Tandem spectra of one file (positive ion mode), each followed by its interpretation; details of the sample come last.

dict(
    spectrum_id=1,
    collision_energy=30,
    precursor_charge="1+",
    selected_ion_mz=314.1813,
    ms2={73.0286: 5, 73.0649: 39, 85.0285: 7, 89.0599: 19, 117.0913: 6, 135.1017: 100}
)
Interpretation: Composition C12H28NO8+; not identified further. Likely class: Organooxygen compounds. (p = 1.00). Retention time: 242 s.
Peak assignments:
  73.0286 C3H5O2+
  73.0649 C4H9O+
  85.0285 C4H5O2+
  89.0599 C4H9O2+
  117.0913 C6H13O2+ (C6H15NO6 lost)
  135.1017 C6H15O3+ (C6H13NO5 lost)

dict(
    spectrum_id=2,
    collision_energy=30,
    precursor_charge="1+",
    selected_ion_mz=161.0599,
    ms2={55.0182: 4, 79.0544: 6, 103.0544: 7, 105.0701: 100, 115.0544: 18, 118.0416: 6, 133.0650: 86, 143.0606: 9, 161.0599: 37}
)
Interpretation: Composition C10H9O2+; not identified further. (p = 1.00). Retention time: 243 s.
Peak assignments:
  55.0182 C3H3O+ (C7H6O lost)
  79.0544 C6H7+ (C4H2O2 lost)
  103.0544 C8H7+ (C2H2O2 lost)
  105.0701 C8H9+ (C2O2 lost)
  115.0544 C9H7+ (CH2O2 lost)
  133.0650 C9H9O+ (CO lost)
  161.0599 C10H9O2+ precursor

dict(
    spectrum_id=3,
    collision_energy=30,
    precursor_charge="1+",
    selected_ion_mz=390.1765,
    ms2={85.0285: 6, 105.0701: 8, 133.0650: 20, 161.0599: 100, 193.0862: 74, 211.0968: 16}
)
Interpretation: Level 2: Syringin | C17H24O9 | [M+NH4]+ | COc1cc(C=CCO)cc(OC)c1OC1OC(CO)C(O)C(O)C1O Stereochemistry is not determined. Compound class: Organooxygen compounds. Retention time: 243 s.
Peak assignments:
  85.0285 C4H5O2+
  105.0701 C8H9+
  133.0650 C9H9O+
  161.0599 C10H9O2+
  193.0862 C11H13O3+ (C6H15NO6 lost)
  211.0968 C11H15O4+ (C6H13NO5 lost)

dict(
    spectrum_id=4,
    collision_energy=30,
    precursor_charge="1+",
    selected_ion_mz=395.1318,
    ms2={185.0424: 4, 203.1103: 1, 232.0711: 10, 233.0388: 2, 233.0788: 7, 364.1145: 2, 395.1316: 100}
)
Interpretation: Syringin, COc1cc(C=CCO)cc(OC)c1OC1OC(CO)C(O)C(O)C1O or a close isomer (C17H24O9, [M+Na]+). Likely class: Organooxygen compounds. (p = 0.90). Retention time: 242 s.
Structure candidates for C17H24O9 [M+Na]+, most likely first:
  Syringin, COc1cc(C=CCO)cc(OC)c1OC1OC(CO)C(O)C(O)C1O 0.90
  other 0.10
Peak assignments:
  185.0424 C6H10NaO5+
  232.0711 C11H13NaO4+•
  233.0788 C11H14NaO4+ (C6H10O5 lost)
  395.1316 C17H24NaO9+ precursor

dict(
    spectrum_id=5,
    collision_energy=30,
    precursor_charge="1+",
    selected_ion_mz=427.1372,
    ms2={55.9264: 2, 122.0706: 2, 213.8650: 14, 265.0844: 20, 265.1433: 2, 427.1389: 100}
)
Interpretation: Likely formula C18H28O9 ([M+K]+, ion C18H28KO9+). This ion alone may not settle the call. (p = 0.92). Retention time: 242 s.
Peak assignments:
  265.0844 C12H18KO4+ (C6H10O5 lost)
  265.1433 C15H21O4+ (C3H7KO5 lost)
  427.1389 C18H28KO9+ precursor

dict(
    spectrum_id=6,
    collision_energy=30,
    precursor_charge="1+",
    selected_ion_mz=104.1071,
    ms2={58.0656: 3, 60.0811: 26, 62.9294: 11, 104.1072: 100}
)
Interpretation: Choline, C[N+](C)(C)CCO; C5H14NO, [M]+. No standard was run. Likely class: Organonitrogen compounds. (p = 0.90). Retention time: 242 s.
Structure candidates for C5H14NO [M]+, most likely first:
  Choline, C[N+](C)(C)CCO 0.90
  other 0.10
Peak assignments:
  58.0656 C3H8N+ dimethyliminium
  60.0811 C3H10N+ protonated trimethylamine
  104.1072 C5H14NO+ precursor

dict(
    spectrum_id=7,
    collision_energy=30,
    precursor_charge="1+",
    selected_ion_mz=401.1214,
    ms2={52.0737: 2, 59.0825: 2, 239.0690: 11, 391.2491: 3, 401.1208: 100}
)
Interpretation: Likely formula C16H26O9 ([M+K]+, ion C16H26KO9+). This ion alone may not settle the call. (p = 0.92). Retention time: 244 s.
Peak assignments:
  239.0690 C10H16KO4+ (C6H10O5 lost)
  401.1208 C16H26KO9+ precursor

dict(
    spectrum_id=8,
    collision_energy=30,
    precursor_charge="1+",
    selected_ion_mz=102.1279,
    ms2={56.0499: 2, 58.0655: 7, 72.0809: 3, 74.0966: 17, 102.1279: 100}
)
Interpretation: Likely formula C6H15N ([M+H]+, ion C6H16N+). Likely class: Organonitrogen compounds. (p = 0.92). Retention time: 244 s.
Structure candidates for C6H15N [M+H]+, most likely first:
  Triethylamine, CCN(CC)CC 0.45
  other 0.55
Peak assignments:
  58.0655 C3H8N+ (C3H8 lost)
  72.0809 C4H10N+ (C2H6 lost)
  74.0966 C4H12N+ (C2H4 lost)
  102.1279 C6H16N+ precursor

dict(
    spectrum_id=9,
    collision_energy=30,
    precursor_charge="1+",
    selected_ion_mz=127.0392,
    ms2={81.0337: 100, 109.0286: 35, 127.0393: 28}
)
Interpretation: Composition C6H7O3+; not identified further. (p = 1.00). Retention time: 243 s.
Peak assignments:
  81.0337 C5H5O+ (CH2O2 lost)
  109.0286 C6H5O2+ (H2O lost)
  127.0393 C6H7O3+ precursor

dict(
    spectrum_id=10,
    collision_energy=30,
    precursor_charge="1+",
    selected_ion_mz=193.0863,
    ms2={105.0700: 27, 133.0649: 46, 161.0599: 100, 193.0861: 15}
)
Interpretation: Composition C11H13O3+; not identified further. Likely class: Phenols. (p = 1.00). Retention time: 244 s.
Peak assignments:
  105.0700 C8H9+ (C3H4O3 lost)
  133.0649 C9H9O+ (C2H4O2 lost)
  161.0599 C10H9O2+ (CH4O lost)
  193.0861 C11H13O3+ precursor

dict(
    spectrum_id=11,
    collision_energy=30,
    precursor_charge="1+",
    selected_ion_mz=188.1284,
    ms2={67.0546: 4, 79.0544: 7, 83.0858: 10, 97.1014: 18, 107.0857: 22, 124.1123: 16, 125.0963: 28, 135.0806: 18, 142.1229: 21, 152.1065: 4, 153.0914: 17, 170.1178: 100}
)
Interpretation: Likely formula C9H17NO3 ([M+H]+, ion C9H18NO3+). Likely class: Fatty Acyls. (p = 0.98). Retention time: 242 s.
Structure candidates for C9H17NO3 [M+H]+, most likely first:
  9-amino-9-oxononanoic acid, NC(=O)CCCCCCCC(=O)O 0.35
  8-amino-7-oxononanoic acid, CC(N)C(=O)CCCCCC(=O)O 0.07
  8-amino-2-methyl-8-oxooctanoic acid, CC(CCCCCC(N)=O)C(=O)O 0.05
  other 0.53
Peak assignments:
  67.0546 C5H7+ (C4H11NO3 lost)
  79.0544 C6H7+ (C3H11NO3 lost)
  83.0858 C6H11+ (C3H7NO3 lost)
  97.1014 C7H13+ (C2H5NO3 lost)
  107.0857 C8H11+ (CH7NO3 lost)
  124.1123 C8H14N+ (CH2O2 + H2O lost)
  125.0963 C8H13O+ (CH5NO2 lost)
  135.0806 C9H11O+ (2 H2O + NH3 lost)
  142.1229 C8H16NO+ (CH2O2 lost)
  152.1065 C9H14NO+ (2 H2O lost)
  153.0914 C9H13O2+ (H2O + NH3 lost)
  170.1178 C9H16NO2+ (H2O lost)

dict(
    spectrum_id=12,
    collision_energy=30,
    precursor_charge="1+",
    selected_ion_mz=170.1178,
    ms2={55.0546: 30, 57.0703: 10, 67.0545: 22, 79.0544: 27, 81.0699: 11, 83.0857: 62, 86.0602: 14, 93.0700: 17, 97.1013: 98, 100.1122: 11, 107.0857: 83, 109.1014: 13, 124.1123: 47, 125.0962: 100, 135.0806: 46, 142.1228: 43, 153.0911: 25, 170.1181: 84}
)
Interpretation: Composition C9H16NO2+; not identified further. (p = 1.00). Retention time: 243 s.
Peak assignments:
  55.0546 C4H7+ (C5H9NO2 lost)
  57.0703 C4H9+ (C5H7NO2 lost)
  67.0545 C5H7+ (C4H9NO2 lost)
  79.0544 C6H7+ (C3H9NO2 lost)
  81.0699 C6H9+ (C3H7NO2 lost)
  83.0857 C6H11+ (C3H5NO2 lost)
  86.0602 C4H8NO+ (C5H8O lost)
  93.0700 C7H9+ (C2H7NO2 lost)
  97.1013 C7H13+ (C2H3NO2 lost)
  100.1122 C6H14N+ (C3H2O2 lost)
  107.0857 C8H11+ (CH5NO2 lost)
  109.1014 C8H13+ (CH3NO2 lost)
  124.1123 C8H14N+ (CH2O2 lost)
  125.0962 C8H13O+ (CH3NO lost)
  135.0806 C9H11O+ (H2O + NH3 lost)
  142.1228 C8H16NO+ (CO lost)
  153.0911 C9H13O2+ (NH3 lost)
  170.1181 C9H16NO2+ precursor

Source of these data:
Sample origin: Arabidopsis thaliana
Instrument: Thermo Q Exactive HF hybrid Orbitrap
Method: HILIC amide, positive mode
Material: plant tissue
Project: Arabidopsis Nit1 knockout metabolomics
